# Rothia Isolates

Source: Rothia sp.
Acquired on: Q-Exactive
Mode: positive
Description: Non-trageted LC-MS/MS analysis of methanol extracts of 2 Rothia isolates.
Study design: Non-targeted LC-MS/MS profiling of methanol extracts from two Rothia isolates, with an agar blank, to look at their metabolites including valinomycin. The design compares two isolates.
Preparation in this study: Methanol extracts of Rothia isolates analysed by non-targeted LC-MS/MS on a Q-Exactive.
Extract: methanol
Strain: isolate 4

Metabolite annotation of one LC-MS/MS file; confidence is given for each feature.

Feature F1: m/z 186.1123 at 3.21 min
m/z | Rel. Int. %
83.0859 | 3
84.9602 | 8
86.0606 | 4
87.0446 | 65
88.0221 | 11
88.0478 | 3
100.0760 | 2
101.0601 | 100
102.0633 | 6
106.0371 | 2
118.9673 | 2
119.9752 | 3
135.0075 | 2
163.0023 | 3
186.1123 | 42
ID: Ion formula C9H16NO3+; adduct and structure open.
Peak formulas, by exact mass: m/z 186.1123 C9H16NO3+ (precursor); m/z 101.0601 C5H9O2+ loss of C4H7NO; m/z 87.0446 C4H7O2+ loss of C5H9NO; m/z 86.0606 C4H8NO+

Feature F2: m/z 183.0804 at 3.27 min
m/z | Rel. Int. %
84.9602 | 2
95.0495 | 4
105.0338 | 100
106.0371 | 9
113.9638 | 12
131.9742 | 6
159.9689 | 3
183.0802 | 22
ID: C13H10O, seen as [M+H]+; assigned to Benzophenone, O=C(c1ccccc1)c1ccccc1. Likely class: Benzene and substituted derivatives.
Candidates for C13H10O [M+H]+, with the chance of each: Benzophenone, O=C(c1ccccc1)c1ccccc1 0.94; something else 0.06
Peak formulas, by exact mass: m/z 183.0802 C13H11O+ (precursor); m/z 105.0338 C7H5O+ benzoyl

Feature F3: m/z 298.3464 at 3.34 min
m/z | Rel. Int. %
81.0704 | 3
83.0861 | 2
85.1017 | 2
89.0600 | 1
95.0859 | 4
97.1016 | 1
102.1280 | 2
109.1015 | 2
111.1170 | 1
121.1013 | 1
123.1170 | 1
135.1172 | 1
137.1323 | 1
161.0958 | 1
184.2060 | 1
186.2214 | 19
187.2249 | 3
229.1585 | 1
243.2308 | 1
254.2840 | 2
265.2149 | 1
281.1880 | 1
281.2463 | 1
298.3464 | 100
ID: Ion formula C20H44N+; adduct and structure open. Likely class: Organonitrogen compounds.
Peak formulas, by exact mass: m/z 298.3464 C20H44N+ (precursor); m/z 254.2840 C17H36N+ loss of C3H8; m/z 186.2214 C12H28N+; m/z 111.1170 C8H15+; m/z 102.1280 C6H16N+; m/z 97.1016 C7H13+; m/z 85.1017 C6H13+; m/z 83.0861 C6H11+

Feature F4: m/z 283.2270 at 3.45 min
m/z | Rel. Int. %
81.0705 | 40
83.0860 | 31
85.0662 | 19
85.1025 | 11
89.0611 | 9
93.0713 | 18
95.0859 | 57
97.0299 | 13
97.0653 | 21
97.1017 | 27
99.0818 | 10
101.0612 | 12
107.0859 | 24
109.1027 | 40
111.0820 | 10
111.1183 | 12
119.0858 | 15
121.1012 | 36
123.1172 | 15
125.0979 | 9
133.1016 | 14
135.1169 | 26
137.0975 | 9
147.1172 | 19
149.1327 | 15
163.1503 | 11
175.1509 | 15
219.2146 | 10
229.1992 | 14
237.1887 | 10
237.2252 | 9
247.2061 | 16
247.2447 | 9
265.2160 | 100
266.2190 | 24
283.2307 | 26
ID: Ion formula C17H31O3+; adduct and structure open.
Peak formulas, by exact mass: m/z 265.2160 C17H29O2+ loss of H2O; m/z 247.2061 C17H27O+ loss of 2 H2O; m/z 149.1327 C11H17+; m/z 147.1172 C11H15+; m/z 135.1169 C10H15+; m/z 133.1016 C10H13+; m/z 123.1172 C9H15+; m/z 121.1012 C9H13+; m/z 119.0858 C9H11+; m/z 107.0859 C8H11+; m/z 97.1017 C7H13+; m/z 97.0653 C6H9O+; m/z 95.0859 C7H11+; m/z 83.0860 C6H11+; m/z 81.0705 C6H9+

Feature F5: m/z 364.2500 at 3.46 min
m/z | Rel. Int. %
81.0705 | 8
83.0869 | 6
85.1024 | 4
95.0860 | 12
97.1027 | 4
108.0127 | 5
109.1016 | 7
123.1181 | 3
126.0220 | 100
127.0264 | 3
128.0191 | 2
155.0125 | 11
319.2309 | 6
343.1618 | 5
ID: [M+H]+ of Tau-C16:0 (C18H37NO4S); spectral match. C(CCCCCCCCCCCCC)CC(=O)NCCS(=O)(=O)O Chain isomers are possible. Compound class: Fatty Acyls.
Peak formulas, by exact mass: m/z 126.0220 C2H8NO3S+; m/z 109.1016 C8H13+; m/z 95.0860 C7H11+; m/z 81.0705 C6H9+

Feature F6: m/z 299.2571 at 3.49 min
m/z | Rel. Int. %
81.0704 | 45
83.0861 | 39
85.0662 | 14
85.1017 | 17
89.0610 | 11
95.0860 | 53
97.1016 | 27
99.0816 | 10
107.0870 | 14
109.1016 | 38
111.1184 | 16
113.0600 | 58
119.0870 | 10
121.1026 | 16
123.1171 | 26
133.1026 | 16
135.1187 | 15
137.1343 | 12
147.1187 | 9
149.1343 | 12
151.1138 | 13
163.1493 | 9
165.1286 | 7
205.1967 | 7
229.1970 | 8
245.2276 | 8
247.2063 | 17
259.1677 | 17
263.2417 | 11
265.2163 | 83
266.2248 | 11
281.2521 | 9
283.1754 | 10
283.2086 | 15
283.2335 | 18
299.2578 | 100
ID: Ion formula C18H35O3+; adduct and structure open.
Peak formulas, by exact mass: m/z 299.2578 C18H35O3+ (precursor); m/z 265.2163 C17H29O2+ loss of CH6O; m/z 247.2063 C17H27O+ loss of CH8O2; m/z 123.1171 C9H15+; m/z 113.0600 C6H9O2+; m/z 109.1016 C8H13+; m/z 97.1016 C7H13+; m/z 95.0860 C7H11+; m/z 85.1017 C6H13+; m/z 83.0861 C6H11+; m/z 81.0704 C6H9+

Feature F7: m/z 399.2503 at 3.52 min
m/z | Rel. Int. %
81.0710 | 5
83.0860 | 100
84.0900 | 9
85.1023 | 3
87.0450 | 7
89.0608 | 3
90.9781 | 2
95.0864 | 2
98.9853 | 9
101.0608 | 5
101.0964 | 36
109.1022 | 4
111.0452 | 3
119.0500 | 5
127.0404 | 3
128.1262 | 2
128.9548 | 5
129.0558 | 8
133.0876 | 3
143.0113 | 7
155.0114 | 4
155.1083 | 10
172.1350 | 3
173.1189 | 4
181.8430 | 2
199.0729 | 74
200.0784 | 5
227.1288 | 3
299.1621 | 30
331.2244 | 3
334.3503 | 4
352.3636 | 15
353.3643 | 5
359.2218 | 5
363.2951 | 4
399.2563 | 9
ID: C18H40O7P+; most likely C18H39O7P as [M+H]+. No structure assigned. Likely class: Organic phosphoric acids and derivatives. Another ion of the same compound would help confirm this.
Peak formulas, by exact mass: m/z 299.1621 C12H28O6P+; m/z 199.0729 C6H16O5P+; m/z 143.0113 C2H8O5P+; m/z 119.0500 C8H7O+; m/z 101.0964 C6H13O+; m/z 87.0450 C4H7O2+; m/z 83.0860 C6H11+

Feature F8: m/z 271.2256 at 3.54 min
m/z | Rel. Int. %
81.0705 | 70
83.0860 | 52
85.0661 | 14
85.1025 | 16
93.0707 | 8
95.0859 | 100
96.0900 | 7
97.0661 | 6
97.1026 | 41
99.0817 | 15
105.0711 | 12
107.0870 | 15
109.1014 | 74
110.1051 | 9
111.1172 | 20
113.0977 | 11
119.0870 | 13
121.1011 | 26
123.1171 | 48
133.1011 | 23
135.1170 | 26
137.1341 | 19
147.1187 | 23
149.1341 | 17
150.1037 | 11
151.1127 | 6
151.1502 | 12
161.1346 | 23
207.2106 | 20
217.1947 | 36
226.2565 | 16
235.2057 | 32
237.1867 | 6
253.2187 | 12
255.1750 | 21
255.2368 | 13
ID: C16H31O3+; most likely C16H30O3 as [M+H]+. No structure assigned.
Peak formulas, by exact mass: m/z 235.2057 C16H27O+ loss of 2 H2O; m/z 217.1947 C16H25+ loss of 3 H2O; m/z 207.2106 C15H27+ loss of CH2O2 + H2O; m/z 135.1170 C10H15+; m/z 133.1011 C10H13+; m/z 123.1171 C9H15+; m/z 121.1011 C9H13+; m/z 111.1172 C8H15+; m/z 109.1014 C8H13+; m/z 95.0859 C7H11+; m/z 93.0707 C7H9+; m/z 83.0860 C6H11+; m/z 81.0705 C6H9+

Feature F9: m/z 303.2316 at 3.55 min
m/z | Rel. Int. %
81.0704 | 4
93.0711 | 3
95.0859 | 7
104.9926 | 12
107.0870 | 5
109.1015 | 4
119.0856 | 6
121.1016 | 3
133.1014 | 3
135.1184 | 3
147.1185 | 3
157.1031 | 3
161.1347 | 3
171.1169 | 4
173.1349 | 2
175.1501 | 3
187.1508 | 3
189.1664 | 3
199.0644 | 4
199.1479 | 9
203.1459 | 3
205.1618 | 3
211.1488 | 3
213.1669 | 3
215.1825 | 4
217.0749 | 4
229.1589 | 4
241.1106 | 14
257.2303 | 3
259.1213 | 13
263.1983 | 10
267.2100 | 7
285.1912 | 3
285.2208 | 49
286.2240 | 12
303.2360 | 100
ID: Ion formula C20H31O2+; adduct and structure open.
Candidates for C20H30O2 [M+H]+, with the chance of each: Norethandrolone, CCC1(O)CCC2C3CCC4=CC(=O)CCC4C3CCC21C 0.07; Mibolerone, CC1CC2=CC(=O)CCC2C2CCC3(C)C(CCC3(C)O)C12 0.04; something else 0.89
Peak formulas, by exact mass: m/z 285.2208 C20H29O+ loss of H2O; m/z 267.2100 C20H27+ loss of 2 H2O; m/z 229.1589 C16H21O+ loss of C4H10O; m/z 199.1479 C15H19+; m/z 171.1169 C13H15+; m/z 133.1014 C10H13+; m/z 121.1016 C9H13+; m/z 119.0856 C9H11+; m/z 109.1015 C8H13+; m/z 95.0859 C7H11+; m/z 81.0704 C6H9+

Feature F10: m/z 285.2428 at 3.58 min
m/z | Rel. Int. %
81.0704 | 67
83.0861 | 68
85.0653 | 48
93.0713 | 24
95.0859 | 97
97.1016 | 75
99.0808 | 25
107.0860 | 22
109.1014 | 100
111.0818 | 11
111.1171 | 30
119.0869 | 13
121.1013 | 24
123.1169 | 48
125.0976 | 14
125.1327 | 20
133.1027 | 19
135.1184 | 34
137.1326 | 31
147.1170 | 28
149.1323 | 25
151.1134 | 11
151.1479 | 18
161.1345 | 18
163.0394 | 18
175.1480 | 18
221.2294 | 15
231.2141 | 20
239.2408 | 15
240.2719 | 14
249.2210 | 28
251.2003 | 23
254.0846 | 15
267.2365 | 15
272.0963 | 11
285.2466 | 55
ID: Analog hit: FA 16:1 | [M+H]+ | delta +30.0106 | +CH2O. So [M+H]+ of C17H32O3. The formula is firmer than the structure.
Peak formulas, by exact mass: m/z 249.2210 C17H29O+ loss of 2 H2O; m/z 151.1479 C11H19+; m/z 149.1323 C11H17+; m/z 137.1326 C10H17+; m/z 125.1327 C9H17+; m/z 123.1169 C9H15+; m/z 121.1013 C9H13+; m/z 111.1171 C8H15+; m/z 109.1014 C8H13+; m/z 107.0860 C8H11+; m/z 99.0808 C6H11O+; m/z 97.1016 C7H13+; m/z 95.0859 C7H11+; m/z 85.0653 C5H9O+; m/z 83.0861 C6H11+; m/z 81.0704 C6H9+

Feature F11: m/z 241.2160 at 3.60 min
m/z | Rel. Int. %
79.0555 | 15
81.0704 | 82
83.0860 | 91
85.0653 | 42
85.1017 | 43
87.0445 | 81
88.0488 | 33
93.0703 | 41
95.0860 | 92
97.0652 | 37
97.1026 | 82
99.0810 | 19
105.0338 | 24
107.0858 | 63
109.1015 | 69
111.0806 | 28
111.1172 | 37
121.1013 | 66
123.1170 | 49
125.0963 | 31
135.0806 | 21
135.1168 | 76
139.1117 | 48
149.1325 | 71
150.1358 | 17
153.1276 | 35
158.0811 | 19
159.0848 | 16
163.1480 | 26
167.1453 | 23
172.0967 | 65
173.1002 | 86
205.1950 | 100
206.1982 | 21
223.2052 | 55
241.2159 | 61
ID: Ion formula C15H29O2+; adduct and structure open.
Peak formulas, by exact mass: m/z 241.2159 C15H29O2+ (precursor); m/z 223.2052 C15H27O+ loss of H2O; m/z 205.1950 C15H25+ loss of 2 H2O; m/z 163.1480 C12H19+ loss of C3H10O2; m/z 153.1276 C10H17O+ loss of C5H12O; m/z 139.1117 C9H15O+; m/z 125.0963 C8H13O+; m/z 123.1170 C9H15+; m/z 121.1013 C9H13+; m/z 111.1172 C8H15+; m/z 111.0806 C7H11O+; m/z 109.1015 C8H13+; m/z 107.0858 C8H11+; m/z 99.0810 C6H11O+; m/z 97.0652 C6H9O+; m/z 95.0860 C7H11+; m/z 93.0703 C7H9+; m/z 87.0445 C4H7O2+; m/z 85.1017 C6H13+; m/z 85.0653 C5H9O+; m/z 83.0860 C6H11+; m/z 81.0704 C6H9+

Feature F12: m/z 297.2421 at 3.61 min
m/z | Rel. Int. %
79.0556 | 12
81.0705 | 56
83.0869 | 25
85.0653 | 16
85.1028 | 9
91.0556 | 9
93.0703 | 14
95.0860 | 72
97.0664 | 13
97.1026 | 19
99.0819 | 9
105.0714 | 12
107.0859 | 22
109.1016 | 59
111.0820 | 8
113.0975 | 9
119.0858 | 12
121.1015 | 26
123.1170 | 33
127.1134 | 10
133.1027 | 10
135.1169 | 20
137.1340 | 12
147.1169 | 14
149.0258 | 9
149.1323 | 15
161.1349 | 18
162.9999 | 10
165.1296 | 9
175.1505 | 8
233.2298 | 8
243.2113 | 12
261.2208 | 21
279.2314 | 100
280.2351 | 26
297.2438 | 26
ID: Ion formula C18H33O3+; adduct and structure open.
Peak formulas, by exact mass: m/z 297.2438 C18H33O3+ (precursor); m/z 279.2314 C18H31O2+ loss of H2O; m/z 261.2208 C18H29O+ loss of 2 H2O; m/z 243.2113 C18H27+ loss of 3 H2O; m/z 149.1323 C11H17+; m/z 147.1169 C11H15+; m/z 135.1169 C10H15+; m/z 123.1170 C9H15+; m/z 121.1015 C9H13+; m/z 119.0858 C9H11+; m/z 109.1016 C8H13+; m/z 107.0859 C8H11+; m/z 95.0860 C7H11+; m/z 93.0703 C7H9+; m/z 85.0653 C5H9O+; m/z 81.0705 C6H9+

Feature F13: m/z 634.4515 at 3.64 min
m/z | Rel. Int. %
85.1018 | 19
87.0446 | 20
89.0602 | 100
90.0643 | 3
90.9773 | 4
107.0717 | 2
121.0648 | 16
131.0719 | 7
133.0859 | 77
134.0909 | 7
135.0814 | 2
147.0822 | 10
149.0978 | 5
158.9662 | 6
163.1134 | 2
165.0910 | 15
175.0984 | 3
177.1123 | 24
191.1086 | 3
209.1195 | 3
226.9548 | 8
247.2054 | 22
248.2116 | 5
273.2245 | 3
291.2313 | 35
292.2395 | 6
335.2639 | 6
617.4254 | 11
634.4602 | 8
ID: Putatively Nonoxynol-9 (C33H60O10, [M+NH4]+): C(COCCOCCOCCOCCOCCOCCOc1ccc(CCCCCCCCC)cc1)OCCOCCO. Belongs to Phenol ethers.
Peak formulas, by exact mass: m/z 617.4254 C33H61O10+ loss of NH3; m/z 291.2313 C19H31O2+ (piece *CCOCCOc1ccc(CCCCCCCCC)cc1); m/z 247.2054 C17H27O+ (piece *CCOc1ccc(CCCCCCCCC)cc1); m/z 177.1123 C8H17O4+ (piece *CCOCCOCCOCCO); m/z 165.0910 C10H13O2+; m/z 135.0814 C9H11O+; m/z 133.0859 C6H13O3+ (piece *CCOCCOCCO); m/z 121.0648 C8H9O+; m/z 89.0602 C4H9O2+ (piece *CCOCCO); m/z 87.0446 C4H7O2+; m/z 85.1018 C6H13+ (piece *CCCCCC)

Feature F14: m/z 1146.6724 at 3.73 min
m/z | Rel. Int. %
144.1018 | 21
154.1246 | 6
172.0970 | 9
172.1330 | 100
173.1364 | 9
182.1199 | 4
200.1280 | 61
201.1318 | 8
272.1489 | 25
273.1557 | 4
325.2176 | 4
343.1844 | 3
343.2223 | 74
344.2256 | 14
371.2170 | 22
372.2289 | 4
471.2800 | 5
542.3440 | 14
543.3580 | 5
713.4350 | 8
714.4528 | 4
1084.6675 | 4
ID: Ion formula C54H96N7O19+; adduct and structure open. Likely class: Carboxylic acids and derivatives.
Peak formulas, by exact mass: m/z 372.2289 C21H30N3O3+; m/z 371.2170 C18H31N2O6+; m/z 343.2223 C17H31N2O5+; m/z 273.1557 C11H21N4O4+; m/z 272.1489 C13H22NO5+; m/z 200.1280 C10H18NO3+; m/z 172.1330 C9H18NO2+; m/z 172.0970 C8H14NO3+; m/z 144.1018 C7H14NO2+

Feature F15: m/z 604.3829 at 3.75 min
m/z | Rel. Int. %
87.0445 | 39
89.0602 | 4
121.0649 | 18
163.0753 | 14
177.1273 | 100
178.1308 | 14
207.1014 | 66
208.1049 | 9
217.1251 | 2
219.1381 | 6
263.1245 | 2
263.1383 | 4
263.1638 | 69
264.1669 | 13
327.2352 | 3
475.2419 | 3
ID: Cc1cc(CCC(=O)OCCOCCOCCOC(=O)CCc2cc(C)c(O)c(C(C)(C)C)c2)cc(C(C)(C)C)c1O or a close isomer (C34H50O8, [M+NH4]+). Likely class: Benzene and substituted derivatives.
Candidates for C34H50O8 [M+NH4]+, with the chance of each: Cc1cc(CCC(=O)OCCOCCOCCOC(=O)CCc2cc(C)c(O)c(C(C)(C)C)c2)cc(C(C)(C)C)c1O 0.43; something else 0.57
Peak formulas, by exact mass: m/z 263.1638 C16H23O3+; m/z 219.1381 C14H19O2+; m/z 207.1014 C12H15O3+; m/z 177.1273 C12H17O+; m/z 163.0753 C10H11O2+; m/z 121.0649 C8H9O+; m/z 87.0445 C4H7O2+

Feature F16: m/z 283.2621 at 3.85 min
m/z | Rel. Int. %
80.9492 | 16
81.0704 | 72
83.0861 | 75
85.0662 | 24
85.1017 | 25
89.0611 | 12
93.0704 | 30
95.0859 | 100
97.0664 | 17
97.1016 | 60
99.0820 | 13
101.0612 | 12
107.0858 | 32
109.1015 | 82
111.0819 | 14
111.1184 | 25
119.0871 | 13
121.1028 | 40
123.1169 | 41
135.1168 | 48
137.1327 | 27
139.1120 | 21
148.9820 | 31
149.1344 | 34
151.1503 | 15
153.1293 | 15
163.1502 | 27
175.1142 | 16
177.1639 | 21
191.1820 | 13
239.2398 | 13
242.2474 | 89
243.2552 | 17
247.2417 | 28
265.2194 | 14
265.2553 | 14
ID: Ion formula C18H35O2+; adduct and structure open.
Peak formulas, by exact mass: m/z 247.2417 C18H31+ loss of 2 H2O; m/z 139.1120 C9H15O+; m/z 137.1327 C10H17+; m/z 135.1168 C10H15+; m/z 123.1169 C9H15+; m/z 109.1015 C8H13+; m/z 107.0858 C8H11+; m/z 97.1016 C7H13+; m/z 95.0859 C7H11+; m/z 93.0704 C7H9+; m/z 85.1017 C6H13+; m/z 83.0861 C6H11+; m/z 81.0704 C6H9+

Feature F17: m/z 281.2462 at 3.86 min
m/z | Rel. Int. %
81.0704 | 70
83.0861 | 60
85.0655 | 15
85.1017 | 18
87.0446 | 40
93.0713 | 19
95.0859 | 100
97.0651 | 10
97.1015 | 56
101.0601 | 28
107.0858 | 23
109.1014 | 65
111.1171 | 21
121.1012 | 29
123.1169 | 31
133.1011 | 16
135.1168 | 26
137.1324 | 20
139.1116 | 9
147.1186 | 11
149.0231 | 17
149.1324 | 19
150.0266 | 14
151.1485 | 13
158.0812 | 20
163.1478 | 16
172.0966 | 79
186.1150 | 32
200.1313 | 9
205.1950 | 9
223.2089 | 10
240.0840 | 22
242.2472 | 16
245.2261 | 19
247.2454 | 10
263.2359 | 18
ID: Ion formula C18H33O2+; adduct and structure open. Likely class: Fatty Acyls.
Peak formulas, by exact mass: m/z 263.2359 C18H31O+ loss of H2O; m/z 245.2261 C18H29+ loss of 2 H2O; m/z 205.1950 C15H25+ loss of C3H8O2; m/z 163.1478 C12H19+; m/z 151.1485 C11H19+; m/z 149.1324 C11H17+; m/z 139.1116 C9H15O+; m/z 137.1324 C10H17+; m/z 135.1168 C10H15+; m/z 133.1011 C10H13+; m/z 123.1169 C9H15+; m/z 121.1012 C9H13+; m/z 111.1171 C8H15+; m/z 109.1014 C8H13+; m/z 107.0858 C8H11+; m/z 101.0601 C5H9O2+; m/z 97.1015 C7H13+; m/z 97.0651 C6H9O+; m/z 95.0859 C7H11+; m/z 87.0446 C4H7O2+; m/z 85.1017 C6H13+; m/z 85.0655 C5H9O+; m/z 83.0861 C6H11+; m/z 81.0704 C6H9+

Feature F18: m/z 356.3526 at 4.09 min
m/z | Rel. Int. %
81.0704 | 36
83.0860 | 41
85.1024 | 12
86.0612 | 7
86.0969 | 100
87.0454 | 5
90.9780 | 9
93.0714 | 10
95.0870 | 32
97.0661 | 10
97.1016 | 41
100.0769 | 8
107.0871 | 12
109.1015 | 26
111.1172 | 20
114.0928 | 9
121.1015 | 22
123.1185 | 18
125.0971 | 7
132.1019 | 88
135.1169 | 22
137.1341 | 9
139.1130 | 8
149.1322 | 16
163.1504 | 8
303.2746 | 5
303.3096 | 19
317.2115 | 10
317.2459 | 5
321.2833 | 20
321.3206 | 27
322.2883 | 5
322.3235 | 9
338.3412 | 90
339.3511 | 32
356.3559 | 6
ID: C22H46NO2+; most likely C22H45NO2 as [M+H]+. No structure assigned. Likely class: Carboxylic acids and derivatives.
Peak formulas, by exact mass: m/z 356.3559 C22H46NO2+ (precursor); m/z 338.3412 C22H44NO+ loss of H2O; m/z 149.1322 C11H17+; m/z 135.1169 C10H15+; m/z 132.1019 C6H14NO2+; m/z 121.1015 C9H13+; m/z 111.1172 C8H15+; m/z 109.1015 C8H13+; m/z 97.1016 C7H13+; m/z 86.0969 C5H12N+; m/z 83.0860 C6H11+; m/z 81.0704 C6H9+
